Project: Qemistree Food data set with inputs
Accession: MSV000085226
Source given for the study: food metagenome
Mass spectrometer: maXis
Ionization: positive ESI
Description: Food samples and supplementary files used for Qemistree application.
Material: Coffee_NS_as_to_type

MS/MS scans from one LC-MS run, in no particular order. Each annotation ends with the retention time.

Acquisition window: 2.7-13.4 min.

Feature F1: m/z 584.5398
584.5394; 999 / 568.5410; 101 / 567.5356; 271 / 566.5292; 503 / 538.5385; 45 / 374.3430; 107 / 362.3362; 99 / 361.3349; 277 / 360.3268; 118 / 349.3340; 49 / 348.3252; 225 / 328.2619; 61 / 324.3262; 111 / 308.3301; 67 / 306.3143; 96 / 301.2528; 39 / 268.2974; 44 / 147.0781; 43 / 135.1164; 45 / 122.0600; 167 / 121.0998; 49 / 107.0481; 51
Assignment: Best ion formula, uncertain: C39H70NO2+. (p = 0.58). Retention 11.0 min.
Peak assignments: 584.5394 C39H70NO2+ (precursor) | 567.5356 C39H69NO+• | 566.5292 C39H68NO+ (loss of H2O) | 538.5385 C38H68N+ (loss of CH2O2) | 374.3430 C25H44NO+ | 361.3349 C24H43NO+• | 360.3268 C24H42NO+ | 348.3252 C23H42NO+ | 328.2619 C22H34NO+ | 324.3262 C21H42NO+ | 308.3301 C21H42N+ | 306.3143 C21H40N+ | 301.2528 C21H33O+ | 135.1164 C10H15+ | 122.0600 C7H8NO+ | 107.0481 C7H7O+

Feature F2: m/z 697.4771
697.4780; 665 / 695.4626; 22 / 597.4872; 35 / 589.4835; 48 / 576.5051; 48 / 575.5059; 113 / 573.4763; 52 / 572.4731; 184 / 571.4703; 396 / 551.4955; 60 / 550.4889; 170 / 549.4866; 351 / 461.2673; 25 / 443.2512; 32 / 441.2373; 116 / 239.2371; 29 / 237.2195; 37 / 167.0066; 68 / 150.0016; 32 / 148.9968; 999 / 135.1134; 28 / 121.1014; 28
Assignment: CCCCCCC=CCCCCCCCC(=O)OC(COC(=O)CCCCCCCCCCCCCCC)COP(=O)(O)OCC or a close isomer (C37H71O8P, [M+Na]+). Likely class: Glycerophospholipids. (p = 0.92). Retention 13.0 min.
Peak assignments: 697.4780 C37H71NaO8P+ (precursor) | 571.4703 C35H64NaO4+ | 441.2373 C21H39NaO6P+ | 167.0066 C2H9NaO5P+ | 148.9968 C2H7NaO4P+
Candidates for C37H71O8P [M+Na]+, with the chance of each: 0.48 CCCCCCC=CCCCCCCCC(=O)OC(COC(=O)CCCCCCCCCCCCCCC)COP(=O)(O)OCC | 0.06 CCCCCCCCC=CCCCCCCCC(=O)OC(COC(=O)CCCCCCCCCCCCC)COP(=O)(O)OCC | 0.05 CCCCC=CCCCCCCCC(=O)OC(COC(=O)CCCCCCCCCCCCCCCCC)COP(=O)(O)OCC | 0.03 CCCCCC=CCCCCCCCC(=O)OC(COC(=O)CCCCCCCCCCCCCCCC)COP(=O)(O)OCC | 0.38 not listed

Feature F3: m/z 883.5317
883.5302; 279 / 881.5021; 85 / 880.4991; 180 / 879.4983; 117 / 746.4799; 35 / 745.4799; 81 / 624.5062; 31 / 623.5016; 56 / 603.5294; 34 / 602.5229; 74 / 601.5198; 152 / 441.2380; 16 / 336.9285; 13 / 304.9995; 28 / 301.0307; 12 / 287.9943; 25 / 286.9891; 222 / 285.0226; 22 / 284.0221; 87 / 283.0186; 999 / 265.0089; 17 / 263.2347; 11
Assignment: C45H81NaO13P+; most likely C45H81O13P as [M+Na]+. No structure assigned. Likely class: Glycerophospholipids. (p = 0.92). Retention 13.1 min.
Peak assignments: 883.5302 C45H81NaO13P+ (precursor) | 283.0186 C6H13NaO9P+

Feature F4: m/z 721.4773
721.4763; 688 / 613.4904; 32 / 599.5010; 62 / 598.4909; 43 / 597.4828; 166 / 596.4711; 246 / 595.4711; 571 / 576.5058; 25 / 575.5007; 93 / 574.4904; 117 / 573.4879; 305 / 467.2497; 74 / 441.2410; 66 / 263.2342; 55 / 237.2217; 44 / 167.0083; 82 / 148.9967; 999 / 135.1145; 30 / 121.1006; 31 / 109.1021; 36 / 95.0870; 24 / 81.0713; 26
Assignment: C39H71NaO8P+; most likely C39H71O8P as [M+Na]+. No structure assigned. Likely class: Glycerophospholipids. (p = 0.96). Retention 10.8 min.
Peak assignments: 721.4763 C39H71NaO8P+ (precursor) | 599.5010 C37H68NaO4+ | 597.4828 C37H66NaO4+ | 467.2497 C23H41NaO6P+ | 441.2410 C23H38O6P+ | 263.2342 C16H32NaO+ | 237.2217 C16H29O+ | 167.0083 C2H9NaO5P+ | 148.9967 C2H7NaO4P+
Candidates for C39H71O8P [M+Na]+, with the chance of each: 0.30 CCC=CCC=CCC=CCCCCCCCC(=O)OC(COC(=O)CCCCCCCCCCCCCCC)COP(=O)(O)OCC | 0.06 CCC=CCC=CCC=CCCCCCCCC(=O)OCC(COP(=O)(O)OCC)OC(=O)CCCCCCCCCCCCCCC (in silico) | 0.05 CCCCC=CCCCCCCCC(=O)OCC(COP(=O)(O)OCC)OC(=O)CCCCCCCCCC=CCC=CCCCCC | 0.59 not listed

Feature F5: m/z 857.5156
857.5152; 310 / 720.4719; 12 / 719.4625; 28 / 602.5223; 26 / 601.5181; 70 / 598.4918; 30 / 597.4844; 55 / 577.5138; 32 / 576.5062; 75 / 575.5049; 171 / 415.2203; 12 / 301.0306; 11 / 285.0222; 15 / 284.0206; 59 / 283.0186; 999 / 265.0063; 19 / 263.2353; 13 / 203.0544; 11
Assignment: C43H79NaO13P+; most likely C43H79O13P as [M+Na]+. No structure assigned. Likely class: Glycerophospholipids. (p = 0.99). Retention 13.1 min.
Peak assignments: 857.5152 C43H79NaO13P+ (precursor) | 283.0186 C6H13NaO9P+

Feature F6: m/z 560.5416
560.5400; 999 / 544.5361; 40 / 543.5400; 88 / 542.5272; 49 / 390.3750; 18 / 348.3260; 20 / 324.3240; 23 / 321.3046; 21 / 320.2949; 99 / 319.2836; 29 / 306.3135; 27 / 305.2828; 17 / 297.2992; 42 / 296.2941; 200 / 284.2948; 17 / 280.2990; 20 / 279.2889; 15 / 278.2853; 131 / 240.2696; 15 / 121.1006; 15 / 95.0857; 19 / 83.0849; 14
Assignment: Best ion formula, uncertain: C37H70NO2+. (p = 0.64). Retention 11.7 min.
Peak assignments: 560.5400 C37H70NO2+ (precursor) | 543.5400 C37H69NO+• | 542.5272 C37H68NO+ (loss of H2O) | 390.3750 C26H48NO+ | 348.3260 C23H42NO+ | 324.3240 C21H42NO+ | 320.2949 C21H38NO+ | 306.3135 C21H40N+ | 305.2828 C21H37O+ | 296.2941 C19H38NO+ | 284.2948 C18H38NO+ | 280.2990 C19H38N+ | 278.2853 C19H36N+ | 240.2696 C16H34N+ | 121.1006 C9H13+ | 95.0857 C7H11+ | 83.0849 C6H11+

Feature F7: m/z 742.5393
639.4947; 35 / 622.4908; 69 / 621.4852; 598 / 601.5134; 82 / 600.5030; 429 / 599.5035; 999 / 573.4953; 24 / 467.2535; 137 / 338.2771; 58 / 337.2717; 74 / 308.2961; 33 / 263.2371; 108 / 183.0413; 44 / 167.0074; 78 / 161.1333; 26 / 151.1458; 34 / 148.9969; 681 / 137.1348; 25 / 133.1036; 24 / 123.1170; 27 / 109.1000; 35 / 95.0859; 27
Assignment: Ion formula C41H77NO8P+; adduct and structure open. (p = 0.91). Retention 11.6 min.
Peak assignments: 621.4852 C34H70O7P+ | 599.5035 C39H67O4+ | 337.2717 C21H37O3+ | 263.2371 C18H31O+ | 183.0413 C5H12O5P+
Candidates for C41H73O8P [M+NH4]+, with the chance of each: 0.30 CCCCCC=CCC=CCCCCCCCC(=O)OCC(COP(=O)(O)OCC)OC(=O)CCCCCCCC=CCC=CCCCCC | 0.03 CCCC=CCC=CCCCCCCCC(=O)OCC(COP(=O)(O)OCC)OC(=O)CCCCCCCCCC=CCC=CCCCCC | 0.67 not listed
